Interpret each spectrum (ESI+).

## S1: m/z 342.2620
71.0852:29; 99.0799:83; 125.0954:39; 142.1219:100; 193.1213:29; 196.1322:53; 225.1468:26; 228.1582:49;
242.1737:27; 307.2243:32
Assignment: Tentative composition C19H36NO4+. Estimated probability 0.89. Elutes at 8.7 min.
Peak formulas, by exact mass: m/z 307.2243 C19H31O3+ loss of H2O + NH3 | m/z 242.1737 C13H24NO3+ loss of C6H12O | m/z 228.1582 C12H22NO3+ loss of C7H14O | m/z 225.1468 C13H21O3+ loss of C6H15NO | m/z 196.1322 C11H18NO2+ loss of C8H18O2 | m/z 142.1219 C8H16NO+ | m/z 125.0954 C8H13O+ | m/z 99.0799 C6H11O+ | m/z 71.0852 C5H11+

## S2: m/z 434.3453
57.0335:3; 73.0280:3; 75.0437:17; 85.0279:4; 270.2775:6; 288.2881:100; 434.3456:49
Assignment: Ion formula C23H48NO6+; adduct and structure open. Estimated probability 0.96. Elutes at 8.7 min.
Peak formulas, by exact mass: m/z 434.3456 precursor | m/z 288.2881 C17H38NO2+ loss of C6H10O4 | m/z 270.2775 C17H36NO+ loss of C6H12O5 | m/z 75.0437 C3H7O2+

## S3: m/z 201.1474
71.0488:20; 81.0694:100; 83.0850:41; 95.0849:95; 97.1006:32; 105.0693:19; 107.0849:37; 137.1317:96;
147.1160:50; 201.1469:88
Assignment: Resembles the [M+H-H2O]+ spectrum of Brassylic acid (O=C(O)CCCCCCCCCCCC(=O)O, m/z 227.1642); the precursor differs by -C2H2. That gives C11H21O3+. The link is tentative. Elutes at 8.6 min.
Peak formulas, by exact mass: m/z 201.1469 precursor | m/z 147.1160 C11H15+ loss of 3 H2O | m/z 137.1317 C10H17+ loss of CH2O2 + H2O | m/z 107.0849 C8H11+ loss of C3H10O3 | m/z 105.0693 C8H9+ loss of C3H12O3 | m/z 97.1006 C7H13+ loss of C4H8O3 | m/z 95.0849 C7H11+ loss of C4H10O3 | m/z 83.0850 C6H11+ loss of C5H10O3 | m/z 81.0694 C6H9+ loss of C5H12O3 | m/z 71.0488 C4H7O+ loss of C7H14O2

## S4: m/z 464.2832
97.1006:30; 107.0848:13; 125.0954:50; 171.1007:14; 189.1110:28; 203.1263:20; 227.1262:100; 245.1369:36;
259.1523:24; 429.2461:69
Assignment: Likely formula C22H38O9 ([M+NH4]+, ion C22H42NO9+). Estimated probability 1.00. Elutes at 8.6 min.
Peak formulas, by exact mass: m/z 429.2461 C22H37O8+ loss of H2O + NH3 | m/z 259.1523 C13H23O5+ | m/z 245.1369 C12H21O5+ | m/z 227.1262 C12H19O4+ | m/z 203.1263 C10H19O4+ | m/z 189.1110 C9H17O4+ | m/z 171.1007 C9H15O3+ | m/z 125.0954 C8H13O+ | m/z 107.0848 C8H11+ | m/z 97.1006 C7H13+
Possible structures for C22H38O9 [M+NH4]+ (probability): 0.05 COC(=O)CCCCCCCC(=O)OCC(O)COC(=O)CCCCCCCC(=O)O (in silico) | 0.04 COC(=O)CCCCCCCC(=O)OC(CO)COC(=O)CCCCCCCC(=O)O (in silico) | 0.04 COC(=O)CCCCCCCC(=O)OCC(CO)OC(=O)CCCCCCCC(=O)O (in silico) | 0.87 none of these

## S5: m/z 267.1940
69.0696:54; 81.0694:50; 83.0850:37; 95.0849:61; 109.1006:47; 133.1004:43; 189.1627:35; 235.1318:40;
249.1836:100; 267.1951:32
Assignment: Ion formula C16H27O3+; adduct and structure open. Estimated probability 1.00. Elutes at 8.8 min.
Peak formulas, by exact mass: m/z 267.1951 precursor | m/z 249.1836 C16H25O2+ loss of H2O | m/z 189.1627 C14H21+ loss of C2H6O3 | m/z 133.1004 C10H13+ loss of C6H14O3 | m/z 109.1006 C8H13+ loss of C8H14O3 | m/z 95.0849 C7H11+ loss of C9H16O3 | m/z 83.0850 C6H11+ loss of C10H16O3 | m/z 81.0694 C6H9+ loss of C10H18O3 | m/z 69.0696 C5H9+ loss of C11H18O3

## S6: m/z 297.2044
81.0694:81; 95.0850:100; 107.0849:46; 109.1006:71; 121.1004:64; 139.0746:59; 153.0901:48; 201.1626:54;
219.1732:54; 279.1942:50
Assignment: Ion formula C17H29O4+; adduct and structure open. Estimated probability 0.96. Elutes at 8.7 min.
Peak formulas, by exact mass: m/z 279.1942 C17H27O3+ loss of H2O | m/z 219.1732 C15H23O+ loss of C2H6O3 | m/z 201.1626 C15H21+ loss of C2H8O4 | m/z 153.0901 C9H13O2+ loss of C8H16O2 | m/z 139.0746 C8H11O2+ loss of C9H18O2 | m/z 109.1006 C8H13+ loss of C9H16O4 | m/z 107.0849 C8H11+ loss of C9H18O4 | m/z 95.0850 C7H11+ | m/z 81.0694 C6H9+

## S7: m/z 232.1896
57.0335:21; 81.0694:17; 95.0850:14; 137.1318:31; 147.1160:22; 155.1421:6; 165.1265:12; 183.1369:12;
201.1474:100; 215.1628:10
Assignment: Ion formula C12H26NO3+; adduct and structure open. Likely class: Fatty Acyls. Estimated probability 1.00. Elutes at 8.7 min.
Peak formulas, by exact mass: m/z 215.1628 C12H23O3+ loss of NH3 | m/z 201.1474 C11H21O3+ loss of CH5N | m/z 183.1369 C11H19O2+ loss of CH7NO | m/z 165.1265 C11H17O+ loss of CH9NO2 | m/z 155.1421 C10H19O+ loss of C2H7NO2 | m/z 147.1160 C11H15+ loss of CH11NO3 | m/z 137.1318 C10H17+ loss of C2H9NO3 | m/z 95.0850 C7H11+ loss of C5H15NO3 | m/z 81.0694 C6H9+ loss of C6H17NO3 | m/z 57.0335 C3H5O+ loss of C9H21NO2

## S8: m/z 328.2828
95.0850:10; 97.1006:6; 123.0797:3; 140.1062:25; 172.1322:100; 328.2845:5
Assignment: Ion formula C19H38NO3+; adduct and structure open. Estimated probability 1.00. Elutes at 8.8 min.
Peak formulas, by exact mass: m/z 328.2845 precursor | m/z 172.1322 C9H18NO2+ loss of C10H20O | m/z 140.1062 C8H14NO+ loss of C11H24O2 | m/z 97.1006 C7H13+ | m/z 95.0850 C7H11+

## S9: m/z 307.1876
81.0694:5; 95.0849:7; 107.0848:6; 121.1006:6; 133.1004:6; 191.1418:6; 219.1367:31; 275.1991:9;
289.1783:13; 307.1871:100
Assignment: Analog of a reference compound (CC(C(=O)O)=C1CCC2(C)CCC(=O)C(C)C2C1=O); mass difference +42.0470, +C3H6. That gives C18H26O4 ([M+H]+). Treat the relationship as a lead only. Elutes at 8.8 min.
Peak formulas, by exact mass: m/z 307.1871 precursor | m/z 289.1783 C18H25O3+ loss of H2O | m/z 219.1367 C14H19O2+ loss of C4H8O2 | m/z 191.1418 C13H19O+ loss of C5H8O3 | m/z 133.1004 C10H13+ loss of C8H14O4 | m/z 107.0848 C8H11+ | m/z 95.0849 C7H11+ | m/z 81.0694 C6H9+

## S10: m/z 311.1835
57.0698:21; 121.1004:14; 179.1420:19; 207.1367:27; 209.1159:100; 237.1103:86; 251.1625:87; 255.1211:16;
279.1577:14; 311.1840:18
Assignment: Ion formula C17H27O5+; adduct and structure open. Estimated probability 1.00. Elutes at 8.6 min.
Peak formulas, by exact mass: m/z 311.1840 precursor | m/z 279.1577 C16H23O4+ loss of CH4O | m/z 255.1211 C13H19O5+ loss of C4H8 | m/z 251.1625 C15H23O3+ loss of C2H4O2 | m/z 237.1103 C13H17O4+ loss of C4H10O | m/z 209.1159 C12H17O3+ loss of C5H10O2 | m/z 207.1367 C13H19O2+ loss of C4H8O3 | m/z 179.1420 C12H19O+ loss of C5H8O4 | m/z 57.0698 C4H9+

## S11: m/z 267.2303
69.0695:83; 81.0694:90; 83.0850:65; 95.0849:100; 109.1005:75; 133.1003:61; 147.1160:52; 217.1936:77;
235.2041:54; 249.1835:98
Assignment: Ion formula C17H31O2+; adduct and structure open. Estimated probability 1.00. Elutes at 8.8 min.
Peak formulas, by exact mass: m/z 235.2041 C16H27O+ loss of CH4O | m/z 217.1936 C16H25+ loss of CH6O2 | m/z 133.1003 C10H13+ loss of C7H18O2 | m/z 109.1005 C8H13+ loss of C9H18O2 | m/z 95.0849 C7H11+ loss of C10H20O2 | m/z 83.0850 C6H11+ loss of C11H20O2 | m/z 81.0694 C6H9+ loss of C11H22O2 | m/z 69.0695 C5H9+ loss of C12H22O2

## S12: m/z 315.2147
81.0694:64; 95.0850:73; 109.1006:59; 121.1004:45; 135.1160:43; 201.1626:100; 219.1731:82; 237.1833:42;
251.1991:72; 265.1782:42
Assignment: Likely formula C17H30O5 ([M+H]+, ion C17H31O5+). Estimated probability 0.97. Elutes at 8.7 min.
Peak formulas, by exact mass: m/z 265.1782 C16H25O3+ loss of CH6O2 | m/z 251.1991 C16H27O2+ loss of CH2O2 + H2O | m/z 237.1833 C15H25O2+ loss of C2H6O3 | m/z 219.1731 C15H23O+ loss of C2H8O4 | m/z 201.1626 C15H21+ loss of C2H10O5 | m/z 135.1160 C10H15+ loss of C7H16O5 | m/z 109.1006 C8H13+ | m/z 95.0850 C7H11+ | m/z 81.0694 C6H9+

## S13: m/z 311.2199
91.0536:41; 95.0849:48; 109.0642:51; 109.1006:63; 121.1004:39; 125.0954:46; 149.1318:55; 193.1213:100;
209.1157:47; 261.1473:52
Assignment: Ion formula C18H31O4+; adduct and structure open. Estimated probability 1.00. Elutes at 8.8 min.
Peak formulas, by exact mass: m/z 209.1157 C12H17O3+ loss of C6H14O | m/z 193.1213 C12H17O2+ loss of C6H14O2 | m/z 149.1318 C11H17+ loss of C7H14O4 | m/z 125.0954 C8H13O+ loss of C10H18O3 | m/z 109.1006 C8H13+ | m/z 109.0642 C7H9O+ | m/z 95.0849 C7H11+ | m/z 91.0536 C7H7+

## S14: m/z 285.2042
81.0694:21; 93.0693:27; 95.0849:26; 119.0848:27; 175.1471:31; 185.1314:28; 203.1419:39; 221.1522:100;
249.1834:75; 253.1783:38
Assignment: Likely formula C16H28O4 ([M+H]+, ion C16H29O4+). Estimated probability 0.82. Elutes at 8.9 min.
Peak formulas, by exact mass: m/z 253.1783 C15H25O3+ loss of CH4O | m/z 249.1834 C16H25O2+ loss of 2 H2O | m/z 221.1522 C14H21O2+ loss of C2H8O2 | m/z 203.1419 C14H19O+ loss of C2H10O3 | m/z 185.1314 C14H17+ loss of C2H12O4 | m/z 175.1471 C13H19+ loss of C3H10O4 | m/z 119.0848 C9H11+ loss of C7H18O4 | m/z 95.0849 C7H11+ loss of C9H18O4 | m/z 93.0693 C7H9+ loss of C9H20O4 | m/z 81.0694 C6H9+
Possible structures for C16H28O4 [M+H]+ (probability): 0.08 dimethyl tetradec-2-enedioate, COC(=O)C=CCCCCCCCCCCC(=O)OC | 0.92 none of these

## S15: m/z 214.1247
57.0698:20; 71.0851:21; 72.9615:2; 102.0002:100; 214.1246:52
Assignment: C11H19NOS, seen as [M+H]+; assigned to Octhilinone, CCCCCCCCn1sccc1=O. Estimated probability 0.97. Elutes at 8.8 min.
Peak formulas, by exact mass: m/z 214.1246 precursor | m/z 102.0002 C3H4NOS+ loss of C8H16 | m/z 71.0851 C5H11+ (*CCCCC) | m/z 57.0698 C4H9+ (*CCCC)
Possible structures for C11H19NOS [M+H]+ (probability): 0.97 Octhilinone, CCCCCCCCn1sccc1=O | 0.03 none of these

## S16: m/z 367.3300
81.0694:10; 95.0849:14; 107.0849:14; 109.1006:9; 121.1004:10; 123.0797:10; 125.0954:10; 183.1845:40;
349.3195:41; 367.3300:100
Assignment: The ion is best explained as C22H43N2O2+. Elutes at 8.8 min.
Peak formulas, by exact mass: m/z 367.3300 precursor | m/z 349.3195 C22H41N2O+ loss of H2O | m/z 183.1845 C11H23N2+ loss of C11H20O2 | m/z 125.0954 C8H13O+ | m/z 123.0797 C8H11O+ | m/z 109.1006 C8H13+ | m/z 107.0849 C8H11+ | m/z 95.0849 C7H11+ | m/z 81.0694 C6H9+

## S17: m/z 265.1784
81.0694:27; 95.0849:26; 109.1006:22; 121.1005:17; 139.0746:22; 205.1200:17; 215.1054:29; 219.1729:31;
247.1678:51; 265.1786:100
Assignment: Ion formula C16H25O3+; adduct and structure open. Estimated probability 0.99. Elutes at 8.7 min.
Peak formulas, by exact mass: m/z 265.1786 precursor | m/z 247.1678 C16H23O2+ loss of H2O | m/z 219.1729 C15H23O+ loss of CH2O2 | m/z 139.0746 C8H11O2+ loss of C8H14O | m/z 109.1006 C8H13+ loss of C8H12O3 | m/z 95.0849 C7H11+ loss of C9H14O3 | m/z 81.0694 C6H9+ loss of C10H16O3

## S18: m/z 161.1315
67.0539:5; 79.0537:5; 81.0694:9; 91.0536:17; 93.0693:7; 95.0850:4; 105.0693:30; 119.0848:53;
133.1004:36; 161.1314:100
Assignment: Ion formula C12H17+; adduct and structure open. Estimated probability 0.99. Elutes at 8.9 min.
Peak formulas, by exact mass: m/z 161.1314 precursor | m/z 133.1004 C10H13+ loss of C2H4 | m/z 119.0848 C9H11+ loss of C3H6 | m/z 105.0693 C8H9+ loss of C4H8 | m/z 95.0850 C7H11+ loss of C5H6 | m/z 93.0693 C7H9+ loss of C5H8 | m/z 91.0536 C7H7+ loss of C5H10 | m/z 81.0694 C6H9+ loss of C6H8 | m/z 79.0537 C6H7+ loss of C6H10 | m/z 67.0539 C5H7+ loss of C7H10

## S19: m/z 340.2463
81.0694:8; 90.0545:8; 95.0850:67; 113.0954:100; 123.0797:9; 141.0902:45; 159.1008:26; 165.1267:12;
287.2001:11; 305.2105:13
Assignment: Ion formula C19H34NO4+; adduct and structure open. Estimated probability 1.00. Elutes at 8.8 min.
Peak formulas, by exact mass: m/z 165.1267 C11H17O+ loss of C8H17NO3 | m/z 159.1008 C8H15O3+ loss of C11H19NO | m/z 141.0902 C8H13O2+ loss of C11H21NO2 | m/z 123.0797 C8H11O+ | m/z 113.0954 C7H13O+ | m/z 95.0850 C7H11+ | m/z 81.0694 C6H9+

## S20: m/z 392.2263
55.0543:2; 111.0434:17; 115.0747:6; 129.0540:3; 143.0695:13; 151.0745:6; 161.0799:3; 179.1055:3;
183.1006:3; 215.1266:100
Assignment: Likely formula C18H30O8 ([M+NH4]+, ion C18H34NO8+). Estimated probability 0.97. Elutes at 8.8 min.
Peak formulas, by exact mass: m/z 215.1266 C11H19O4+ loss of C7H15NO4 | m/z 151.0745 C9H11O2+ | m/z 143.0695 C7H11O3+ | m/z 115.0747 C6H11O2+ | m/z 111.0434 C6H7O2+
Possible structures for C18H30O8 [M+NH4]+ (probability): 0.31 COC(=O)CCCCC(=O)OCCCCOC(=O)CCCCC(=O)OC | 0.69 none of these

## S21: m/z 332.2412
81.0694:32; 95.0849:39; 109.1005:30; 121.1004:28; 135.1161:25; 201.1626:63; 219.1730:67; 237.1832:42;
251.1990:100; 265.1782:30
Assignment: Likely formula C17H30O5 ([M+NH4]+, ion C17H34NO5+). Estimated probability 0.96. Elutes at 8.8 min.
Peak formulas, by exact mass: m/z 265.1782 C16H25O3+ loss of CH9NO2 | m/z 251.1990 C16H27O2+ loss of CH7NO3 | m/z 237.1832 C15H25O2+ loss of C2H9NO3 | m/z 219.1730 C15H23O+ loss of C2H11NO4 | m/z 201.1626 C15H21+ loss of C2H13NO5 | m/z 135.1161 C10H15+ loss of C7H19NO5 | m/z 109.1005 C8H13+ | m/z 95.0849 C7H11+ | m/z 81.0694 C6H9+

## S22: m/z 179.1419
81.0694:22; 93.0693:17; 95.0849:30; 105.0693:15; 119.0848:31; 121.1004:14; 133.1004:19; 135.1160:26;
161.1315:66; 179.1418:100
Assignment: Ion formula C12H19O+; adduct and structure open. Estimated probability 1.00. Elutes at 8.9 min.
Peak formulas, by exact mass: m/z 179.1418 precursor | m/z 161.1315 C12H17+ loss of H2O | m/z 135.1160 C10H15+ loss of C2H4O | m/z 133.1004 C10H13+ loss of C2H6O | m/z 119.0848 C9H11+ loss of C3H8O | m/z 105.0693 C8H9+ loss of C4H10O | m/z 95.0849 C7H11+ loss of C5H8O | m/z 93.0693 C7H9+ loss of C5H10O | m/z 81.0694 C6H9+ loss of C6H10O

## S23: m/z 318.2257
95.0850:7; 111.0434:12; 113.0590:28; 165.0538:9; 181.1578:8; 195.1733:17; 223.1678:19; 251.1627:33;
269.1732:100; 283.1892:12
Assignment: Ion formula C16H32NO5+; adduct and structure open. Estimated probability 1.00. Elutes at 8.7 min.
Peak formulas, by exact mass: m/z 283.1892 C16H27O4+ loss of H2O + NH3 | m/z 269.1732 C15H25O4+ loss of CH7NO | m/z 251.1627 C15H23O3+ loss of CH9NO2 | m/z 223.1678 C14H23O2+ loss of C2H9NO3 | m/z 195.1733 C13H23O+ loss of C3H9NO4 | m/z 181.1578 C12H21O+ loss of C4H11NO4 | m/z 165.0538 C9H9O3+ loss of C7H23NO2 | m/z 113.0590 C6H9O2+ | m/z 111.0434 C6H7O2+ | m/z 95.0850 C7H11+

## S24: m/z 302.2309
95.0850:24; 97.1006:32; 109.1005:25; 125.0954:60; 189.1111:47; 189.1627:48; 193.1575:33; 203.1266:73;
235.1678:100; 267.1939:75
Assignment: Ion formula C16H32NO4+; adduct and structure open. Estimated probability 1.00. Elutes at 8.7 min.
Peak formulas, by exact mass: m/z 267.1939 C16H27O3+ loss of H2O + NH3 | m/z 235.1678 C15H23O2+ loss of CH9NO2 | m/z 203.1266 C10H19O4+ loss of C6H13N | m/z 193.1575 C13H21O+ loss of C3H11NO3 | m/z 189.1627 C14H21+ loss of C2H11NO4 | m/z 189.1111 C9H17O4+ loss of C7H15N | m/z 125.0954 C8H13O+ loss of C8H19NO3 | m/z 109.1005 C8H13+ loss of C8H19NO4 | m/z 97.1006 C7H13+ | m/z 95.0850 C7H11+

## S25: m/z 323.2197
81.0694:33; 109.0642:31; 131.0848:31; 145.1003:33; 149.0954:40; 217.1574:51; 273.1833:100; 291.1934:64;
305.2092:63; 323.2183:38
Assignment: Ion formula C19H31O4+; adduct and structure open. Estimated probability 1.00. Elutes at 8.9 min.
Peak formulas, by exact mass: m/z 323.2183 precursor | m/z 305.2092 C19H29O3+ loss of H2O | m/z 291.1934 C18H27O3+ loss of CH4O | m/z 273.1833 C18H25O2+ loss of CH6O2 | m/z 217.1574 C15H21O+ loss of C4H10O3 | m/z 149.0954 C10H13O+ loss of C9H18O3 | m/z 145.1003 C11H13+ loss of C8H18O4 | m/z 131.0848 C10H11+ loss of C9H20O4 | m/z 109.0642 C7H9O+ | m/z 81.0694 C6H9+

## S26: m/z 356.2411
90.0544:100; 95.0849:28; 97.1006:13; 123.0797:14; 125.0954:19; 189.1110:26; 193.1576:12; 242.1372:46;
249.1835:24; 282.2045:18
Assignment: Likely formula C19H33NO5 ([M+H]+, ion C19H34NO5+). Likely class: Carboxylic acids and derivatives. Estimated probability 0.91. Elutes at 8.6 min.
Peak formulas, by exact mass: m/z 282.2045 C16H28NO3+ loss of C3H6O2 | m/z 249.1835 C16H25O2+ loss of C3H9NO3 | m/z 242.1372 C12H20NO4+ loss of C7H14O | m/z 193.1576 C13H21O+ loss of C6H13NO4 | m/z 189.1110 C9H17O4+ loss of C10H17NO | m/z 125.0954 C8H13O+ | m/z 123.0797 C8H11O+ | m/z 97.1006 C7H13+ | m/z 95.0849 C7H11+ | m/z 90.0544 C3H8NO2+

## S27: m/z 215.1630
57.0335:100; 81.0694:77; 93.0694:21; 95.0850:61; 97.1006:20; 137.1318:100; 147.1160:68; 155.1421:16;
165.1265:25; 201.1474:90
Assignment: Likely formula C12H22O3 ([M+H]+, ion C12H23O3+). Estimated probability 0.97. Elutes at 8.7 min.
Peak formulas, by exact mass: m/z 201.1474 C11H21O3+ loss of CH2 | m/z 165.1265 C11H17O+ loss of CH6O2 | m/z 155.1421 C10H19O+ loss of C2H4O2 | m/z 147.1160 C11H15+ loss of CH8O3 | m/z 137.1318 C10H17+ loss of C2H6O3 | m/z 97.1006 C7H13+ loss of C5H10O3 | m/z 95.0850 C7H11+ loss of C5H12O3 | m/z 93.0694 C7H9+ loss of C5H14O3 | m/z 81.0694 C6H9+ loss of C6H14O3 | m/z 57.0335 C3H5O+ loss of C9H18O2

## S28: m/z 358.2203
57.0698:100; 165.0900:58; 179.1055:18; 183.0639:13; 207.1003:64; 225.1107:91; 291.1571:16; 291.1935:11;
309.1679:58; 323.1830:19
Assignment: Likely formula C18H28O6 ([M+NH4]+, ion C18H32NO6+). Estimated probability 0.96. Elutes at 8.6 min.
Peak formulas, by exact mass: m/z 323.1830 C18H27O5+ loss of H2O + NH3 | m/z 309.1679 C17H25O5+ loss of CH7NO | m/z 291.1571 C17H23O4+ loss of CH9NO2 | m/z 225.1107 C12H17O4+ loss of C6H15NO2 | m/z 183.0639 C9H11O4+ loss of C9H21NO2 | m/z 179.1055 C11H15O2+ loss of C7H17NO4 | m/z 165.0900 C10H13O2+ loss of C8H19NO4 | m/z 57.0698 C4H9+

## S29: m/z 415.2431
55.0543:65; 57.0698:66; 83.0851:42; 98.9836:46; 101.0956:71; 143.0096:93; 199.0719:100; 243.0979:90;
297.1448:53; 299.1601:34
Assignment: Likely formula C18H39O8P ([M+H]+, ion C18H40O8P+). Likely class: Organic phosphoric acids and derivatives. Estimated probability 0.98. Elutes at 8.6 min.
Peak formulas, by exact mass: m/z 299.1601 C12H28O6P+ loss of C6H12O2 | m/z 297.1448 C12H26O6P+ loss of C6H14O2 | m/z 243.0979 C8H20O6P+ loss of C10H20O2 | m/z 199.0719 C6H16O5P+ | m/z 143.0096 C2H8O5P+ | m/z 101.0956 C6H13O+ | m/z 98.9836 H4O4P+ | m/z 83.0851 C6H11+ | m/z 57.0698 C4H9+ | m/z 55.0543 C4H7+
Possible structures for C18H39O8P [M+H]+ (probability): 0.07 bis(2-butoxyethyl) 2-(3-hydroxybutoxy)ethyl phosphate, CCCCOCCOP(=O)(OCCOCCCC)OCCOCCC(C)O | 0.04 bis(2-butoxyethyl) 2-(4-hydroxybutoxy)ethyl phosphate, CCCCOCCOP(=O)(OCCOCCCC)OCCOCCCCO | 0.89 none of these

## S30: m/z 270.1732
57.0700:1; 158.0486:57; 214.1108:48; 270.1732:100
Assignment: Likely formula C12H23N5S ([M+H]+, ion C12H24N5S+). Likely class: Triazines. Estimated probability 0.99. Elutes at 8.7 min.
Peak formulas, by exact mass: m/z 270.1732 precursor | m/z 214.1108 C8H16N5S+ loss of C4H8
Possible structures for C12H23N5S [M+H]+ (probability): 0.45 CSc1nc(NC(C)(C)C)nc(NC(C)(C)C)n1 | 0.55 none of these

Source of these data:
Listed for the study as a whole: environmental samples, Synechococcus
Acquired on: Q Exactive Plus
Preparation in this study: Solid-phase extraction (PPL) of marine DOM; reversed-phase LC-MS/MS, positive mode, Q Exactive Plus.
Method: positive mode MS2, Q Exactive Plus
Material: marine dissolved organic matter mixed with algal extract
Study: DOM Inter-Laboratory-LCMS-2021-Lab030
Keywords: DOM, Interlab study
